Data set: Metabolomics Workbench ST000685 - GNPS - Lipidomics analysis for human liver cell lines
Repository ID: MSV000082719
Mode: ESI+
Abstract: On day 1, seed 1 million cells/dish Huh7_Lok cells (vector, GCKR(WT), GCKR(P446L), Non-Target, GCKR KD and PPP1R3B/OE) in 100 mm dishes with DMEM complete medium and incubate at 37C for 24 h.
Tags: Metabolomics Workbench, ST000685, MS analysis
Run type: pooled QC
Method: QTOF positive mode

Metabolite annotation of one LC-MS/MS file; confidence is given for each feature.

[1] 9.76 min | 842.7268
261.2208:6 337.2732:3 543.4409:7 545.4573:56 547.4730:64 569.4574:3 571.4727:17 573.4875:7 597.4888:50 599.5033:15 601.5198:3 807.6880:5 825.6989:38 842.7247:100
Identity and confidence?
Fragment formulas: 597.4888 C39H65O4+, 547.4730 C35H63O4+, 545.4573 C35H61O4+. Lipid: TG 50:5 (C53H92O6, [M+NH4]+).

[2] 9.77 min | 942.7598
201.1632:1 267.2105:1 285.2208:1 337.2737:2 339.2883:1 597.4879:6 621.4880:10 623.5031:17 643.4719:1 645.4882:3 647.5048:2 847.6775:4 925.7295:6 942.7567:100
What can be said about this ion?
Assigned ions: 925.7295 C61H97O6+, 623.5031 C41H67O4+, 621.4880 C41H65O4+, 597.4879 C39H65O4+. Lipid: TG 58:11 (C61H96O6, [M+NH4]+). Sum composition; the individual chains are not resolved.

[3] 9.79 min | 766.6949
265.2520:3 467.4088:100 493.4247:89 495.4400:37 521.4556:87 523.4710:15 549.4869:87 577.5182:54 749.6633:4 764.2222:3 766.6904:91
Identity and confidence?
Fragments: 577.5182 C37H69O4+, 549.4869 C35H65O4+, 521.4556 C33H61O4+, 495.4400 C31H59O4+, 493.4247 C31H57O4+, 467.4088 C29H55O4+. [M+NH4]+ of TG 44:1, C47H88O6 (rule-based lipid annotation). Only the total of carbons and double bonds is known.

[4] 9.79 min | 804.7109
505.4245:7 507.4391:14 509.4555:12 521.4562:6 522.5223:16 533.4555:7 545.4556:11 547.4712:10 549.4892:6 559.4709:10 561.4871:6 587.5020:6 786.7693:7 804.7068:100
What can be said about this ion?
Fragment formulas: 559.4709 C36H63O4+, 547.4712 C35H63O4+, 545.4556 C35H61O4+, 522.5223 C34H68NO2+, 509.4555 C32H61O4+, 507.4391 C32H59O4+. Composition C50H94NO6+; not identified further. Class: Glycerolipids. (p = 0.98)

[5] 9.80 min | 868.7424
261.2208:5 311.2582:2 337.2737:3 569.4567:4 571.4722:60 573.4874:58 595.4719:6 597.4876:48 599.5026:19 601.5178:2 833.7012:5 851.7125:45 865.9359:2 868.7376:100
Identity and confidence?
Main product ions: 851.7125 C55H95O6+, 599.5026 C39H67O4+, 597.4876 C39H65O4+, 595.4719 C39H63O4+, 573.4874 C37H65O4+, 571.4722 C37H63O4+. Level 3: TG 52:6 | C55H94O6 | [M+NH4]+.

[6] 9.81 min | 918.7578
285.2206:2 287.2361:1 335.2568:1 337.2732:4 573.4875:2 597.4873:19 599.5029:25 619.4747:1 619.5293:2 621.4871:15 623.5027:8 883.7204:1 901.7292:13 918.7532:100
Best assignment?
Lipid: TG 56:9 (C59H96O6, [M+NH4]+).

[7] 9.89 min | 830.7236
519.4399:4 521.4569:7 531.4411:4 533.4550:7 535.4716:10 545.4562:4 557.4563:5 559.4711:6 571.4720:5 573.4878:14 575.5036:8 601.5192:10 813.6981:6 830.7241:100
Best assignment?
Assigned ions: 601.5192 C39H69O4+, 575.5036 C37H67O4+, 573.4878 C37H65O4+, 535.4716 C34H63O4+. Lipid: TG 49:4 (C52H92O6, [M+NH4]+). Only the total of carbons and double bonds is known.

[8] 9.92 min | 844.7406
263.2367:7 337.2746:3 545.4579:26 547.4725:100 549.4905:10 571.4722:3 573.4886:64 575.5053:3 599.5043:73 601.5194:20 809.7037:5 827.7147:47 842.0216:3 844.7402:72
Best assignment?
Assigned ions: 599.5043 C39H67O4+, 547.4725 C35H63O4+. triacylglycerol; TG 50:4; C53H94O6; [M+NH4]+. Only the total of carbons and double bonds is known.

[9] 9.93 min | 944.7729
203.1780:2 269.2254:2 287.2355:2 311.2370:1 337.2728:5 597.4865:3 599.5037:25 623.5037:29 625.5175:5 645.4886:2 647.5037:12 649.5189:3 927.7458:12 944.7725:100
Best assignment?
Fragment formulas: 623.5037 C41H67O4+, 599.5037 C39H67O4+. [M+NH4]+ of TG 58:10, C61H98O6 (rule-based lipid annotation).

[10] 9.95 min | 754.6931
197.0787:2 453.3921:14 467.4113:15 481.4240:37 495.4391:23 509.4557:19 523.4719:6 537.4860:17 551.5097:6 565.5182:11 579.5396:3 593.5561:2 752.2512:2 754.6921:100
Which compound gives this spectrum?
triacylglycerol; TG 43:0; C46H88O6; [M+NH4]+.

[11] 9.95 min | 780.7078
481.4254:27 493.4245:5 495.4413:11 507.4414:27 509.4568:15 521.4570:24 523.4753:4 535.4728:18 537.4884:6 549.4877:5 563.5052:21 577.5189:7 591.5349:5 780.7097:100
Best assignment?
Fragments: 521.4570 C33H61O4+, 507.4414 C32H59O4+, 481.4254 C30H57O4+. triacylglycerol; TG 45:1; C48H90O6; [M+NH4]+.

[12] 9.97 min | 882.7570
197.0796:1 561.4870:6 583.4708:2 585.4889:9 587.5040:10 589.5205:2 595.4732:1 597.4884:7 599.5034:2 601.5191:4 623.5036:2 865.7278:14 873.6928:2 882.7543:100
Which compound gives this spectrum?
Lipid: TG 53:6 (C56H96O6, [M+NH4]+). Sum composition; the individual chains are not resolved.

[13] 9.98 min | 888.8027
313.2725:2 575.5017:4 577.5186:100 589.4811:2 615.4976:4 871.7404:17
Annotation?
C56H106NO6+; most likely C56H102O6 as [M+NH4]+. No structure assigned. (p = 0.91)

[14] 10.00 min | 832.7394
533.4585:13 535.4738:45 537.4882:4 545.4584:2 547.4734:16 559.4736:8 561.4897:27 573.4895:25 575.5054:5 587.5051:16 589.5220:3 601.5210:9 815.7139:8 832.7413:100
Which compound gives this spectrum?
triacylglycerol; TG 49:3; C52H94O6; [M+NH4]+. Only the total of carbons and double bonds is known.

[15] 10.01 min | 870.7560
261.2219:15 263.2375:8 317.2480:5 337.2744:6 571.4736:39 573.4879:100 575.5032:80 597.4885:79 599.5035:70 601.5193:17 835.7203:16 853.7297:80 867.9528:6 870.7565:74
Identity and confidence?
Main product ions: 853.7297 C55H97O6+, 599.5035 C39H67O4+, 597.4885 C39H65O4+, 575.5032 C37H67O4+, 573.4879 C37H65O4+, 571.4736 C37H63O4+. Lipid: TG 52:5 (C55H96O6, [M+NH4]+). Sum composition; the individual chains are not resolved.

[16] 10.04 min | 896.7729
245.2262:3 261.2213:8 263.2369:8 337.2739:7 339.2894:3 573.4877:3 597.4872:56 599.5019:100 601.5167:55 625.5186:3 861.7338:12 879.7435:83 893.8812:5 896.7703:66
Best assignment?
Assigned ions: 879.7435 C57H99O6+, 861.7338 C57H97O5+, 601.5167 C39H69O4+, 599.5019 C39H67O4+, 597.4872 C39H65O4+, 263.2369 C18H31O+. [M+NH4]+ of TG 54:6, C57H98O6 (rule-based lipid annotation). Only the total of carbons and double bonds is known.

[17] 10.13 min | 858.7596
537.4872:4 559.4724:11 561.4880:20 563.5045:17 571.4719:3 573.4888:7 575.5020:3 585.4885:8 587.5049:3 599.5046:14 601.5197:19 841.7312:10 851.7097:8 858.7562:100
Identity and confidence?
triacylglycerol; TG 51:4; C54H96O6; [M+NH4]+.

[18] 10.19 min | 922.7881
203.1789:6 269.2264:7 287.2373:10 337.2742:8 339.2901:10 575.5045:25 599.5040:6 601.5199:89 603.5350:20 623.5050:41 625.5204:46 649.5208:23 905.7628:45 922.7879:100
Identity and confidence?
Main product ions: 905.7628 C59H101O6+, 625.5204 C41H69O4+, 623.5050 C41H67O4+, 601.5199 C39H69O4+. Lipid: TG 56:7 (C59H100O6, [M+NH4]+).

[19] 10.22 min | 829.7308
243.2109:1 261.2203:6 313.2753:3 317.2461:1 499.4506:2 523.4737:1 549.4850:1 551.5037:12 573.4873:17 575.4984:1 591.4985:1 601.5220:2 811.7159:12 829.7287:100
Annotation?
Main product ions: 811.7159 C53H95O5+, 573.4873 C37H65O4+, 551.5037 C35H67O4+, 499.4506 C34H59O2+, 313.2753 C19H37O3+, 261.2203 C18H29O+. C53H97O6+; most likely C53H96O6 as [M+H]+. No structure assigned. Class: Glycerolipids. (p = 0.99)

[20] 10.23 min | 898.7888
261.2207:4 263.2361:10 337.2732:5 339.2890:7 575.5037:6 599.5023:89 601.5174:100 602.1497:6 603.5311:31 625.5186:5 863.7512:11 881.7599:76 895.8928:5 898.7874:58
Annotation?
Peaks explained: 881.7599 C57H101O6+, 603.5311 C39H71O4+, 601.5174 C39H69O4+, 599.5023 C39H67O4+. [M+NH4]+ of TG 54:5, C57H100O6 (rule-based lipid annotation).

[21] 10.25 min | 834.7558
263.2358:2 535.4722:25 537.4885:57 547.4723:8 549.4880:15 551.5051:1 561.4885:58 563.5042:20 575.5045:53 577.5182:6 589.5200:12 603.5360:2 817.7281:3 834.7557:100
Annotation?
triacylglycerol; TG 49:2; C52H96O6; [M+NH4]+. Only the total of carbons and double bonds is known.

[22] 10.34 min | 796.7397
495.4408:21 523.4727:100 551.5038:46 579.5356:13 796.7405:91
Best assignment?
Assigned ions: 551.5038 C35H67O4+, 523.4727 C33H63O4+, 495.4408 C31H59O4+. Level 3: TG 46:0 | C49H94O6 | [M+NH4]+.

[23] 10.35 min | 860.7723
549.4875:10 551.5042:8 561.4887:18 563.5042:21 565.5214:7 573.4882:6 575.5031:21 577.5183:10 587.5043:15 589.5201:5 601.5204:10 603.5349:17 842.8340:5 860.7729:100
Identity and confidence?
Fragment formulas: 575.5031 C37H67O4+, 563.5042 C36H67O4+, 561.4887 C36H65O4+. triacylglycerol; TG 51:3; C54H98O6; [M+NH4]+.

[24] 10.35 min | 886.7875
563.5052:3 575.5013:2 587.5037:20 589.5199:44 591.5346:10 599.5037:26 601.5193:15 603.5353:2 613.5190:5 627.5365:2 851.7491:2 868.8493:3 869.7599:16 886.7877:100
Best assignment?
Fragments: 599.5037 C39H67O4+, 589.5199 C38H69O4+. Level 3: TG 53:4 | C56H100O6 | [M+NH4]+.

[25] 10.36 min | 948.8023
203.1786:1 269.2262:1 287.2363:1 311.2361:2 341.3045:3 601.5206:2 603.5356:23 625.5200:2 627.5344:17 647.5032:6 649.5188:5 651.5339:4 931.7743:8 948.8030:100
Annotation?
Peaks explained: 931.7743 C61H103O6+, 647.5032 C43H67O4+, 627.5344 C41H71O4+, 603.5356 C39H71O4+. [M+NH4]+ of TG 58:8, C61H102O6 (rule-based lipid annotation). Sum composition; the individual chains are not resolved.

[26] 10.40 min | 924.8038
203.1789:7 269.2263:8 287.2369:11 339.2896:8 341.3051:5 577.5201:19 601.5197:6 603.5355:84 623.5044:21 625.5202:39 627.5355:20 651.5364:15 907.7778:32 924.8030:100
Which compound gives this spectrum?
Fragment formulas: 907.7778 C59H103O6+, 627.5355 C41H71O4+, 625.5202 C41H69O4+, 623.5044 C41H67O4+, 603.5355 C39H71O4+, 577.5201 C37H69O4+. [M+NH4]+ of TG 56:6, C59H102O6 (rule-based lipid annotation).

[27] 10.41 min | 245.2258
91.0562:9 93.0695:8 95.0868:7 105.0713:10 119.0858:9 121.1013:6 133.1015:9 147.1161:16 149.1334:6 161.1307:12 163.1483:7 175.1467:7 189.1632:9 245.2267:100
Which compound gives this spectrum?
Fragment formulas: 147.1161 C11H15+, 119.0858 C9H11+. Composition C18H29+; not identified further. (p = 1.00).
Ranked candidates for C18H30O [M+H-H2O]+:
octadeca-7,9,12,15-tetraen-6-ol, CCC=CCC=CCC=CC=CC(O)CCCCC: 44%
octadeca-3,6,10,12-tetraen-9-ol, CCC=CCC=CCC(O)C=CC=CCCCCC: 6%
octadeca-4,6,9,12-tetraen-3-ol, CCCCCC=CCC=CCC=CC=CC(O)CC: 4%
other: 46%

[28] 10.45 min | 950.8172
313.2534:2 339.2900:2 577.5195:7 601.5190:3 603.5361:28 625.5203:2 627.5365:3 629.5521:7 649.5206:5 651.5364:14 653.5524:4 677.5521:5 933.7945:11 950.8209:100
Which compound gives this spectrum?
Main product ions: 933.7945 C61H105O6+, 677.5521 C45H73O4+, 651.5364 C43H71O4+, 649.5206 C43H69O4+, 603.5361 C39H71O4+, 577.5195 C37H69O4+. Composition C61H108NO6+; not identified further. Class: Glycerolipids. (p = 1.00)

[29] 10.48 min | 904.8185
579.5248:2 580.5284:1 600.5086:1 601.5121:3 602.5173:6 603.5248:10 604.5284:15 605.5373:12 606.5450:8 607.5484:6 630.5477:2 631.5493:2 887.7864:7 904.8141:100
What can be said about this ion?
Fragments: 887.7864 C57H107O4S+, 631.5493 C41H75O2S+, 607.5484 C39H75O2S+, 606.5450 C38H72NO4+, 580.5284 C36H70NO4+. Precursor ion composition C57H110NO4S+; no structure assigned.

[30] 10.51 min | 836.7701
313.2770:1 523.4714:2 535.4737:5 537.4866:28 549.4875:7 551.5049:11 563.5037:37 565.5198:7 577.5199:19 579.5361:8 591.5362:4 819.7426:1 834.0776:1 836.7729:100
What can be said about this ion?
Peaks explained: 579.5361 C37H71O4+, 577.5199 C37H69O4+, 563.5037 C36H67O4+, 551.5049 C35H67O4+, 549.4875 C35H65O4+, 537.4866 C34H65O4+. Lipid: TG 49:1 (C52H98O6, [M+NH4]+).
